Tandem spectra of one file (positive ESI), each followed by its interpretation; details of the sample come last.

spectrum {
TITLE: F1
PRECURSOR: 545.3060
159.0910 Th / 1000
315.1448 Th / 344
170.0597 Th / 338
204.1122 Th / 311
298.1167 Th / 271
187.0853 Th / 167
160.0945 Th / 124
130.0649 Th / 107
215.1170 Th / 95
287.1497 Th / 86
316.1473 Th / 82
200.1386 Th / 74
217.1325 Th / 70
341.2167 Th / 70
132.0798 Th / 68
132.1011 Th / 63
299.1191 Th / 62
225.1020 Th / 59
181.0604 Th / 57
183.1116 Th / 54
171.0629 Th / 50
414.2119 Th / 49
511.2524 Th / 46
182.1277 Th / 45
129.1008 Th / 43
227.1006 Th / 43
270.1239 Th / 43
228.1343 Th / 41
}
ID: No annotation. Observed at 3.7 min.

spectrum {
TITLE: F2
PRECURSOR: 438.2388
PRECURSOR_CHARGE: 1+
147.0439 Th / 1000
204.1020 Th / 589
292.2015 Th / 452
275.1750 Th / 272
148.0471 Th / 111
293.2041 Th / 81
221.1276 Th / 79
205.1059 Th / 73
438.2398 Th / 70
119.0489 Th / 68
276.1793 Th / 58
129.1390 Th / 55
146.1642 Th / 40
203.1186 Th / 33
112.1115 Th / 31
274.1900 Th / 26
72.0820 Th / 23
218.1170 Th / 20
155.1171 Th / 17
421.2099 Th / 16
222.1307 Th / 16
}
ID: Level 2: Dicoumaroyl Spermidine | C25H31N3O4 | [M+H]+ | O=C(C=Cc1ccc(O)cc1)NCCCCNCCCNC(=O)C=Cc1ccc(O)cc1. (Benzenoids > Benzene and substituted derivatives). Observed at 3.1 min.
Fragment ions: 119.0489 = C8H7O+ from *C=Cc1ccc(O)cc1; 129.1390 = C7H17N2+; 146.1642 = C7H20N3+; 147.0439 = C9H7O2+ coumaroyl acylium; 203.1186 = C12H15N2O+; 204.1020 = C12H14NO2+ from *CCCNC(=O)C=Cc1ccc(O)cc1; 221.1276 = C12H17N2O2+ from *NCCCNC(=O)C=Cc1ccc(O)cc1; 275.1750 = C16H23N2O2+ (loss of C9H9NO2); 292.2015 = C16H26N3O2+ (loss of C9H6O2); 438.2398 = C25H32N3O4+ precursor

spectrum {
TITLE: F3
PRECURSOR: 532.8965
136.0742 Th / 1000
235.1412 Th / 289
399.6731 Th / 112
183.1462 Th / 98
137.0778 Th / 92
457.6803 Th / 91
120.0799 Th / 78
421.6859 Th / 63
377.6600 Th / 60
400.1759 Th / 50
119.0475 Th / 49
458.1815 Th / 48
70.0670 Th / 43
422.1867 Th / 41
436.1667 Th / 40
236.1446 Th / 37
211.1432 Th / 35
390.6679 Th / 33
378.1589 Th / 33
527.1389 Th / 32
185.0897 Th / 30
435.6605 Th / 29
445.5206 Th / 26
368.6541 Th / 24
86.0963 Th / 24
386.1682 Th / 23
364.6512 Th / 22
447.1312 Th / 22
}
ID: No confident match or formula. Observed at 3.8 min.

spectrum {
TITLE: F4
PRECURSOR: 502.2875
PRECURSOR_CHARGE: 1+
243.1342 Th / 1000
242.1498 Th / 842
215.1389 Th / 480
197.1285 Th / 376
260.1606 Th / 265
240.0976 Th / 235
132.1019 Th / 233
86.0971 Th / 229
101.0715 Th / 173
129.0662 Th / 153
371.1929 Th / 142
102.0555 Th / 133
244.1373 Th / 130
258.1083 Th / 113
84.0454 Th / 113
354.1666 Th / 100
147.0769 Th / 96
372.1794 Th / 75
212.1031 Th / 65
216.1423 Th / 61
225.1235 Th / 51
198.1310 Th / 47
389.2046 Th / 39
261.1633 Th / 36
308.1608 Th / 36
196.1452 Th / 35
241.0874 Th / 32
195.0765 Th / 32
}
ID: Composition C22H40N5O8+; not identified further. Confidence 0.96. Observed at 2.8 min.
Fragment ions: 86.0971 = C5H12N+; 101.0715 = C4H9N2O+; 102.0555 = C4H8NO2+; 129.0662 = C5H9N2O2+; 132.1019 = C6H14NO2+; 147.0769 = C5H11N2O3+; 197.1285 = C10H17N2O2+; 212.1031 = C9H14N3O3+; 215.1389 = C10H19N2O3+; 225.1235 = C11H17N2O3+; 240.0976 = C10H14N3O4+; 242.1498 = C11H20N3O3+; 243.1342 = C11H19N2O4+; 258.1083 = C10H16N3O5+; 260.1606 = C11H22N3O4+; 354.1666 = C16H24N3O6+ (loss of C6H16N2O2); 371.1929 = C16H27N4O6+ (loss of C6H13NO2)

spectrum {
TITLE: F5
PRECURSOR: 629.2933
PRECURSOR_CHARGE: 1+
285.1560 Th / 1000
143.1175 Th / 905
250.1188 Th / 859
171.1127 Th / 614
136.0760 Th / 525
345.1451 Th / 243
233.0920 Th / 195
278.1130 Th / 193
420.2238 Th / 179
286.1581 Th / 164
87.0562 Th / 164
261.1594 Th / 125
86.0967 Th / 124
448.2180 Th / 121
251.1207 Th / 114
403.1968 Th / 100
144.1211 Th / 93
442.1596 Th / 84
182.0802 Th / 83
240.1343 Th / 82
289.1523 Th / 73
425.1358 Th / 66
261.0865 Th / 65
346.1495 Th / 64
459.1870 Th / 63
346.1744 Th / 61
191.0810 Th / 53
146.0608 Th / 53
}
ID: Ion C30H41N6O9+, likely [M+H]+ of C30H40N6O9; structure open. Class: Polypeptides. Confidence 0.97. Observed at 3.1 min.
Fragment ions: 86.0967 = C5H12N+; 87.0562 = C3H7N2O+; 136.0760 = C8H10NO+; 143.1175 = C7H15N2O+; 146.0608 = C9H8NO+; 171.1127 = C8H15N2O2+; 191.0810 = C10H11N2O2+; 233.0920 = C12H13N2O3+; 240.1343 = C11H18N3O3+; 250.1188 = C12H16N3O3+; 261.0865 = C13H13N2O4+; 261.1594 = C15H21N2O2+; 278.1130 = C13H16N3O4+; 285.1560 = C12H21N4O4+; 448.2180 = C21H30N5O6+ (loss of C9H11NO3); 459.1870 = C22H27N4O7+ (loss of C8H14N2O2)
Possible structures for C30H40N6O9 [M+H]+ (probability): 12% CC(C)CC(NC(=O)CN)C(=O)NC(CC(N)=O)C(=O)NC(Cc1ccc(O)cc1)C(=O)NC(Cc1ccc(O)cc1)C(=O)O (in silico); 88% other

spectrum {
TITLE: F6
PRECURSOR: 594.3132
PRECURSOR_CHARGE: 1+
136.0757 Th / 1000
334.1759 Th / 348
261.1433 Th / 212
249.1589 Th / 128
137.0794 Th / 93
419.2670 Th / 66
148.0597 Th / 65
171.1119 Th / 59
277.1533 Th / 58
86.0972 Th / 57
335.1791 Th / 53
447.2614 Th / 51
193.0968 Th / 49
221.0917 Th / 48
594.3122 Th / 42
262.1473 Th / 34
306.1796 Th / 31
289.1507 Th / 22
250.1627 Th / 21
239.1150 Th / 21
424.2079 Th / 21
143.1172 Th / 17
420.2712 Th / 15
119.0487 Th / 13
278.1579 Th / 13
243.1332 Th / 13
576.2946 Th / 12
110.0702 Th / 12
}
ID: Ion C28H44N5O9+, likely [M+H]+ of C28H43N5O9; structure open. Class: Polypeptides. Confidence 0.98. Observed at 3.2 min.
Fragment ions: 86.0972 = C5H12N+; 136.0757 = C8H10NO+; 148.0597 = C5H10NO4+; 171.1119 = C8H15N2O2+; 193.0968 = C10H13N2O2+; 221.0917 = C11H13N2O3+; 249.1589 = C14H21N2O2+; 334.1759 = C17H24N3O4+; 594.3122 = C28H44N5O9+ precursor

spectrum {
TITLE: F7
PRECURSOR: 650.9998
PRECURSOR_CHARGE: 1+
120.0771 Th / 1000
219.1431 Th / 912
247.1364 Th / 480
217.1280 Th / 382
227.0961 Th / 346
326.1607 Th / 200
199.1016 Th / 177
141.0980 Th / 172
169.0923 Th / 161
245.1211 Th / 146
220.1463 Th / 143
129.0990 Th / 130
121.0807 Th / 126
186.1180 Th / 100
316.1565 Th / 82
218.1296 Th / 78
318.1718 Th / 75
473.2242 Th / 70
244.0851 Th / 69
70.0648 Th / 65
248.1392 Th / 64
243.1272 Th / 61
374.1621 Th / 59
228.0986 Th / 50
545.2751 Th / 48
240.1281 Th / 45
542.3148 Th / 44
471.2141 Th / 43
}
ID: Formula only (level 4): C20H18BrFN8O9, [M+K]+. Observed at 4.0 min.
Fragment ions: 70.0648 = C4H8N+; 120.0771 = C3H10N3O2+; 316.1565 = C19H18N5+; 326.1607 = C15H18N8O+•

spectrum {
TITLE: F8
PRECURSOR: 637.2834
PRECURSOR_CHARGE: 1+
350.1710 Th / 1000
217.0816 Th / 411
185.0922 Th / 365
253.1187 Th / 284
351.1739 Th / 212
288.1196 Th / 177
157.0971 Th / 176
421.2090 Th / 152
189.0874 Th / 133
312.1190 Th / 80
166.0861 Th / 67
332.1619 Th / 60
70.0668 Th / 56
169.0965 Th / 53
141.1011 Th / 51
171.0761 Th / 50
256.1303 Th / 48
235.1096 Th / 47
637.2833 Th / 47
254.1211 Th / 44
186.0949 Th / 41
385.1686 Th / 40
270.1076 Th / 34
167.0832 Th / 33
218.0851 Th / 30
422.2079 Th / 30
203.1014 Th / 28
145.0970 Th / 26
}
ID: Ion C28H41N6O11+, likely [M+H]+ of C28H40N6O11; structure open. Class: Polypeptides. Confidence 0.98. Observed at 3.0 min.
Fragment ions: 157.0971 = C7H13N2O2+; 166.0861 = C9H12NO2+; 169.0965 = C8H13N2O2+; 171.0761 = C7H11N2O3+; 185.0922 = C8H13N2O3+; 217.0816 = C8H13N2O5+; 288.1196 = C11H18N3O6+; 312.1190 = C13H18N3O6+; 350.1710 = C17H24N3O5+; 421.2090 = C20H29N4O6+; 637.2833 = C28H41N6O11+ precursor
Possible structures for C28H40N6O11 [M+H]+ (probability): 10% CC(NC(=O)C(CC(=O)O)NC(=O)C(N)C(C)O)C(=O)N1CCCC1C(=O)NC(CO)C(=O)NC(Cc1ccccc1)C(=O)O (in silico); 90% other

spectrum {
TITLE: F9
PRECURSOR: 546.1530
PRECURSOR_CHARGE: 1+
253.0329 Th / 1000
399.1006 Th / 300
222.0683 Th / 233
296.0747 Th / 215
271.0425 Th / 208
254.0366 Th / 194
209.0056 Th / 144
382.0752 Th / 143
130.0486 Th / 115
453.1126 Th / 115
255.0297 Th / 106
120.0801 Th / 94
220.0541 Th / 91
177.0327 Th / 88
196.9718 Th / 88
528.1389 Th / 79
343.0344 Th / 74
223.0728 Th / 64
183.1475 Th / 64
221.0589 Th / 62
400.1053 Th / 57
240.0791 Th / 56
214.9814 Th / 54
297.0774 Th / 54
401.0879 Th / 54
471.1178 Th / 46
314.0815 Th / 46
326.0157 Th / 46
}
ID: Ion C23H22F2N7O7+; neutral C23H21F2N7O7, RDBE 16; structure open. Observed at 3.9 min.
Fragment ions: 120.0801 = C8H10N+; 240.0791 = C7H12F2N3O4+; 382.0752 = C18H10F2N5O3+ (loss of C5H12N2O4); 401.0879 = C21H13N4O5+ (loss of C2H9F2N3O2); 453.1126 = C21H15F2N6O4+ (loss of C2H7NO3)

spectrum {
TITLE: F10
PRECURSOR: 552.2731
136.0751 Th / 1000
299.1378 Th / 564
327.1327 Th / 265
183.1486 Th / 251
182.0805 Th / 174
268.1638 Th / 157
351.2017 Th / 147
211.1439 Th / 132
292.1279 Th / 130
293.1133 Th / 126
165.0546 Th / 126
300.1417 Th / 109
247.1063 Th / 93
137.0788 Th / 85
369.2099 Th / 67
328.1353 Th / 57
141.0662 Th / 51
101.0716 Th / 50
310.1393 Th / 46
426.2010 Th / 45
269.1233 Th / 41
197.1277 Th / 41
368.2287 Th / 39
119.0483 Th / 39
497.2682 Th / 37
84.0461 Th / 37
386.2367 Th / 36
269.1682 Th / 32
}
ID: No confident match or formula. Observed at 3.6 min.

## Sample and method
Organism: Mus musculus
Instrument: impact
Preparation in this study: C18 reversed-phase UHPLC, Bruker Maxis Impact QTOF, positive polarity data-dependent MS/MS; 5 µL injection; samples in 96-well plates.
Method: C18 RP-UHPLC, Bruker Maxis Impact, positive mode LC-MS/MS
